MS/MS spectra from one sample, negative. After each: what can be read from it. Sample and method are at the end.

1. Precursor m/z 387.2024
vs (> 50 %):
59.0138 [C2H3O2-] / 71.0138 [C3H3O2-] / 387.2021 [C19H31O8- precursor]
s (20–50 %):
89.0244 [C3H5O3-] / 101.0244 [C4H5O3-] / 113.0245 [C5H5O3-]
m (5–20 %):
73.0295 [C3H5O2-] / 83.0138 [C4H3O2-] / 85.0295 [C4H5O2-] / 95.0138 [C5H3O2-] / 119.0350 [C4H7O4-] / 161.0455 [C6H9O5-] / 225.1495 [C13H21O3- (loss of C6H10O5)]
w (≤ 5 %):
55.0187 [C3H3O-] / 57.0345 [C3H5O-] / 58.0059 / 72.9930 [C2HO3-] / 167.0352
Assignment: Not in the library, but it fragments like 2-(6-hydroxy-2,6-dimethylocta-2,7-dienoxy)-6-(hydroxymethyl)oxane-3,4,5-triol (C=CC(C)(O)CCC=C(C)COC1OC(CO)C(O)C(O)C1O) offset by +56.0262 = +C3H4O. So [M-H]- of C19H32O8. CE 27.5.

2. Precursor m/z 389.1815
vs (> 50 %):
59.0138 [C2H3O2-]
s (20–50 %):
167.1077 [C10H15O2-]
Assignment: Ion formula C18H29O9-; adduct and structure open. Estimated probability 0.98. CE 27.5.

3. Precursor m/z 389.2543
vs (> 50 %):
389.2543 [C20H37O7- precursor]
m (5–20 %):
85.0658 [C5H9O-] / 359.2435 [C19H35O6- (loss of CH2O)]
w (≤ 5 %):
57.0344 [C3H5O-] / 59.0138 [C2H3O2-] / 71.0140 [C3H3O2-] / 73.0295 [C3H5O2-] / 87.0452 [C4H7O2-] / 97.0658 [C6H9O-] / 111.0817 [C7H11O-] / 115.0765 [C6H11O2-] / 123.0818 [C8H11O-] / 129.0921 [C7H13O2-] / 153.1284 [C10H17O-] / 159.1027 [C8H15O3-] / 183.1389 [C11H19O2-] / 341.2331 [C19H33O5- (loss of CH4O2)] / 371.2431
Assignment: Ion formula C20H37O7-; adduct and structure open. Estimated probability 1.00. CE 27.5.

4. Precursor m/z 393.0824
vs (> 50 %):
111.0452 [C6H7O2-] / 127.0400 [C6H7O3-] / 134.0373 [C8H6O2-•] / 155.0349 [C7H7O4-]
s (20–50 %):
193.0504 [C10H9O4-] / 199.0246 [C8H7O6- (loss of C10H10O4)]
m (5–20 %):
59.0137 [C2H3O2-] / 81.0345 [C5H5O-] / 83.0502 [C5H7O-] / 93.0346 [C6H5O-] / 109.0295 [C6H5O2-] / 137.0242 [C7H5O3-] / 217.0351 [C8H9O7- (loss of C10H8O3)]
w (≤ 5 %):
69.9194 / 128.0436 / 149.0603 [C9H9O2-] / 178.0273 / 393.0826 [C18H17O10- precursor]
Assignment: Ion formula C18H17O10-; adduct and structure open. Estimated probability 0.99. CE 27.5.

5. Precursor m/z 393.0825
vs (> 50 %):
111.0452 [C6H7O2-] / 127.0401 [C6H7O3-] / 155.0350 [C7H7O4-]
s (20–50 %):
199.0247 [C8H7O6- (loss of C10H10O4)]
m (5–20 %):
81.0345 [C5H5O-] / 83.0502 [C5H7O-] / 93.0345 [C6H5O-] / 109.0291 [C6H5O2-] / 134.0374 [C8H6O2-•] / 137.0243 [C7H5O3-] / 193.0498
Assignment: Ion C18H17O10-, likely [M-H]- of C18H18O10; structure open. Estimated probability 0.99. CE 27.5.

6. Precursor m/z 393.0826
vs (> 50 %):
111.0451 [C6H7O2-] / 127.0401 [C6H7O3-] / 155.0350 [C7H7O4-]
s (20–50 %):
134.0373 [C8H6O2-•] / 193.0504 [C10H9O4-]
m (5–20 %):
59.0137 [C2H3O2-] / 81.0345 [C5H5O-] / 83.0502 [C5H7O-] / 109.0293 [C6H5O2-] / 137.0243 [C7H5O3-] / 178.0272 / 199.0246 [C8H7O6- (loss of C10H10O4)] / 217.0353 [C8H9O7- (loss of C10H8O3)]
w (≤ 5 %):
93.0346 [C6H5O-] / 128.0437 / 149.0611 [C9H9O2-] / 156.0383 / 209.1179
Assignment: Ion C18H17O10-, likely [M-H]- of C18H18O10; structure open. Estimated probability 0.98. CE 27.5.

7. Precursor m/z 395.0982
vs (> 50 %):
201.0404 [C8H9O6- (loss of C10H10O4)]
s (20–50 %):
113.0609 [C6H9O2-]
m (5–20 %):
59.0138 [C2H3O2-] / 85.0295 [C4H5O2-] / 134.0375 [C8H6O2-•] / 173.0457 [C7H9O5-] / 193.0504 [C10H9O4-] / 202.0436 / 219.0510 [C8H11O7- (loss of C10H8O3)]
w (≤ 5 %):
71.0138 [C3H3O2-] / 111.0453 / 129.0557 / 157.0509 [C7H9O4-]
Assignment: Ion C18H19O10-, likely [M-H]- of C18H20O10; structure open. Class: Carboxylic acids and derivatives. Estimated probability 0.99. CE 27.5.

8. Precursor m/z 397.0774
vs (> 50 %):
83.0502 [C5H7O-] / 127.0401 [C6H7O3-] / 155.0350 [C7H7O4-] / 199.0248 [C8H7O6- (loss of C9H10O5)] / 217.0352 [C8H9O7- (loss of C9H8O4)] / 235.0455 [C8H11O8- (loss of C9H6O3)]
s (20–50 %):
72.9930 [C2HO3-] / 111.0452 [C6H7O2-] / 115.0401 [C5H7O3-]
m (5–20 %):
81.0346 [C5H5O-] / 111.0086 [C5H3O3-] / 129.0558 [C6H9O3-] / 135.0453 [C8H7O2-] / 156.0380 / 171.0297 [C7H7O5-] / 179.0349 [C9H7O4-] / 236.0491 / 379.0674 [C17H15O10- (loss of H2O)]
Assignment: Ion C17H17O11-, likely [M-H]- of C17H18O11; structure open. Class: Carboxylic acids and derivatives. Estimated probability 0.99. CE 27.5.

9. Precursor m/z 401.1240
vs (> 50 %):
289.0717 [C15H13O6- (loss of C6H8O2)] / 401.1240 [C21H21O8- precursor]
s (20–50 %):
109.0295 [C6H5O2-] / 125.0245 [C6H5O3-] / 245.0818 [C14H13O4- (loss of C7H8O4)]
m (5–20 %):
97.0295 [C5H5O2-] / 123.0452 [C7H7O2-] / 137.0244 [C7H5O3-] / 139.0401 [C7H7O3-] / 149.0245 [C8H5O3-] / 151.0401 [C8H7O3-] / 165.0194 [C8H5O4-] / 179.0350 [C9H7O4-] / 187.0403 [C11H7O3-] / 195.0661 [C10H11O4-] / 203.0713 [C12H11O3- (loss of C9H10O5)] / 205.0507 [C11H9O4- (loss of C10H12O4)] / 290.0749
Assignment: Ion C21H21O8-, likely [M-H]- of C21H22O8; structure open. Estimated probability 0.99. CE 27.5.

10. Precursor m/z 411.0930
vs (> 50 %):
83.0502 [C5H7O-] / 127.0401 [C6H7O3-] / 155.0350 [C7H7O4-] / 199.0248 [C8H7O6-] / 217.0352 [C8H9O7- (loss of C10H10O4)]
s (20–50 %):
72.9931 [C2HO3-] / 111.0452 [C6H7O2-]
m (5–20 %):
81.0346 [C5H5O-] / 115.0401 [C5H7O3-] / 129.0558 [C6H9O3-] / 137.0244 [C7H5O3-]
w (≤ 5 %):
93.0345 / 109.0293 / 128.0434 / 156.0384 / 171.0295 [C7H7O5-] / 189.0406 [C7H9O6-] / 218.0385
Assignment: Ion C18H19O11-, likely [M-H]- of C18H20O11; structure open. Estimated probability 0.99. CE 27.5.

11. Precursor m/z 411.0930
vs (> 50 %):
83.0502 [C5H7O-] / 127.0401 [C6H7O3-] / 155.0351 [C7H7O4-] / 199.0247 [C8H7O6-] / 217.0352 [C8H9O7- (loss of C10H10O4)]
s (20–50 %):
72.9930 [C2HO3-] / 111.0452 [C6H7O2-]
m (5–20 %):
81.0346 [C5H5O-] / 115.0402 [C5H7O3-] / 129.0556 [C6H9O3-] / 137.0242 [C7H5O3-]
w (≤ 5 %):
128.0435 / 156.0384 / 189.0404 [C7H9O6-] / 193.0504 / 200.0282 / 218.0383 / 235.0452
Assignment: Ion C18H19O11-, likely [M-H]- of C18H20O11; structure open. Estimated probability 0.99. CE 27.5.

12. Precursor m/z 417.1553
vs (> 50 %):
125.0245 [C6H5O3-] / 137.0244 [C7H5O3-]
s (20–50 %):
165.0191 [C8H5O4-] / 175.0765 [C11H11O2-] / 179.0349 [C9H7O4-] / 367.1183 [C21H19O6- (loss of CH6O2)] / 385.1295 [C21H21O7- (loss of CH4O)] / 417.1561 [C22H25O8- precursor]
m (5–20 %):
83.0139 [C4H3O2-] / 109.0294 [C6H5O2-] / 150.0322 [C8H6O3-•] / 164.0115 / 176.0479 [C10H8O3-•] / 203.0714 [C12H11O3-] / 229.0869 [C14H13O3- (loss of C8H12O5)] / 247.0976 [C14H15O4- (loss of C8H10O4)] / 323.1288 [C20H19O4- (loss of C2H6O4)] / 399.1454 [C22H23O7- (loss of H2O)]
Assignment: Ion C22H25O8-, likely [M-H]- of C22H26O8; structure open. Estimated probability 0.99. CE 27.5.

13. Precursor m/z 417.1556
vs (> 50 %):
59.0138 [C2H3O2-] / 123.0453 [C7H7O2-] / 125.0245 [C6H5O3-] / 137.0245 [C7H5O3-] / 165.0193 [C8H5O4-]
s (20–50 %):
71.0138 [C3H3O2-] / 150.0323 [C8H6O3-•] / 175.0764 [C11H11O2-] / 367.1181 [C21H19O6- (loss of CH6O2)] / 385.1292 [C21H21O7- (loss of CH4O)] / 417.1497
m (5–20 %):
83.0139 [C4H3O2-] / 161.0455 [C6H9O5-] / 164.0117 / 167.0348 [C8H7O4-] / 175.0402 [C10H7O3-] / 203.0716 [C12H11O3-] / 247.0973 [C14H15O4- (loss of C8H10O4)]
Assignment: Ion C22H25O8-, likely [M-H]- of C22H26O8; structure open. Estimated probability 0.95. CE 27.5.

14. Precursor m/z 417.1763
vs (> 50 %):
59.0138 [C2H3O2-] / 71.0138 [C3H3O2-] / 89.0244 [C3H5O3-]
s (20–50 %):
101.0244 [C4H5O3-] / 113.0245 [C5H5O3-] / 119.0350 [C4H7O4-]
m (5–20 %):
85.0295 [C4H5O2-] / 149.0456 [C5H9O5-] / 179.0561 [C6H11O6-] / 237.1131 [C13H17O4- (loss of C6H12O6)] / 417.1823
w (≤ 5 %):
58.0058 / 72.9930 [C2HO3-] / 99.0087 [C4H3O3-] / 114.0196 / 131.0349 / 143.0349 [C6H7O4-] / 194.0948
Assignment: Ion C19H29O10-, likely [M-H]- of C19H30O10; structure open. Estimated probability 0.97. CE 27.5.

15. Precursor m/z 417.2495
vs (> 50 %):
59.0138 [C2H3O2-] / 71.0138 [C3H3O2-] / 89.0244 [C3H5O3-] / 101.0244 [C4H5O3-]
s (20–50 %):
73.0295 [C3H5O2-] / 85.0295 [C4H5O2-] / 113.0245 [C5H5O3-] / 119.0350 [C4H7O4-] / 161.0455 [C6H9O5-]
m (5–20 %):
55.0187 [C3H3O-] / 72.9931 [C2HO3-] / 83.0139 [C4H3O2-] / 95.0138 [C5H3O2-] / 99.0088 [C4H3O3-] / 143.0349 [C6H7O4-] / 159.0299 [C6H7O5-] / 179.0562 [C6H11O6-] / 417.2493 [C21H37O8- precursor]
Assignment: Ion formula C21H37O8-; adduct and structure open. Estimated probability 1.00. CE 27.5.

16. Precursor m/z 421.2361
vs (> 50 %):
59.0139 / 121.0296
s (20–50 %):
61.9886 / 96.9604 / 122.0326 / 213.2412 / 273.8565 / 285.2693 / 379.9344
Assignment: Not annotated. CE 27.5.

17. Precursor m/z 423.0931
vs (> 50 %):
111.0452 [C6H7O2-] / 127.0401 [C6H7O3-] / 155.0350 [C7H7O4-] / 199.0247 [C8H7O6-]
s (20–50 %):
149.0243 [C8H5O3-] / 164.0479 [C9H8O3-•] / 217.0353 [C8H9O7-]
m (5–20 %):
59.0138 [C2H3O2-] / 81.0346 [C5H5O-] / 83.0502 [C5H7O-] / 121.0293 [C7H5O2-] / 137.0245 [C7H5O3-] / 223.0612 [C11H11O5-]
w (≤ 5 %):
93.0346 [C6H5O-] / 109.0294 [C6H5O2-] / 128.0438
Assignment: Ion formula probably C19H19O11-. Estimated probability 0.51. CE 27.5.

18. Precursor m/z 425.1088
vs (> 50 %):
231.0508 [C9H11O7- (loss of C10H10O4)]
s (20–50 %):
72.9931 [C2HO3-] / 109.0296 [C6H5O2-] / 111.0452 [C6H7O2-] / 134.0374 [C8H6O2-•] / 155.0350 [C7H7O4-] / 185.0453 [C8H9O5-]
m (5–20 %):
81.0346 [C5H5O-] / 83.0137 [C4H3O2-] / 83.0502 [C5H7O-] / 93.0345 [C6H5O-] / 97.0295 [C5H5O2-] / 127.0399 [C6H7O3-] / 141.0553 [C7H9O3-] / 187.0609 [C8H11O5-] / 193.0505 [C10H9O4-] / 199.0250 [C8H7O6-] / 203.0560 [C8H11O6-]
Assignment: Ion C19H21O11-, likely [M-H]- of C19H22O11; structure open. Estimated probability 0.99. CE 27.5.

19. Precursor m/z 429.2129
vs (> 50 %):
59.0138 [C2H3O2-]
m (5–20 %):
71.0138 [C3H3O2-] / 89.0245 [C3H5O3-] / 101.0244 [C4H5O3-] / 113.0245 [C5H5O3-] / 119.0349 [C4H7O4-] / 205.1227 / 249.1136 [C14H17O4- (loss of C7H16O5)]
w (≤ 5 %):
161.1334 / 223.1340 [C13H19O3-]
Assignment: Ion C21H33O9-, likely [M-H]- of C21H34O9; structure open. Estimated probability 0.72. CE 27.5.

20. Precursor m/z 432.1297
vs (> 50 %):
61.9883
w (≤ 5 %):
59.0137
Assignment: Not annotated. CE 27.5.

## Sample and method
Study organism: Saraca dives
MS platform: Q Exactive
Title: Reference metabolome of Saraca dives, several tissues, redundant spectra removed
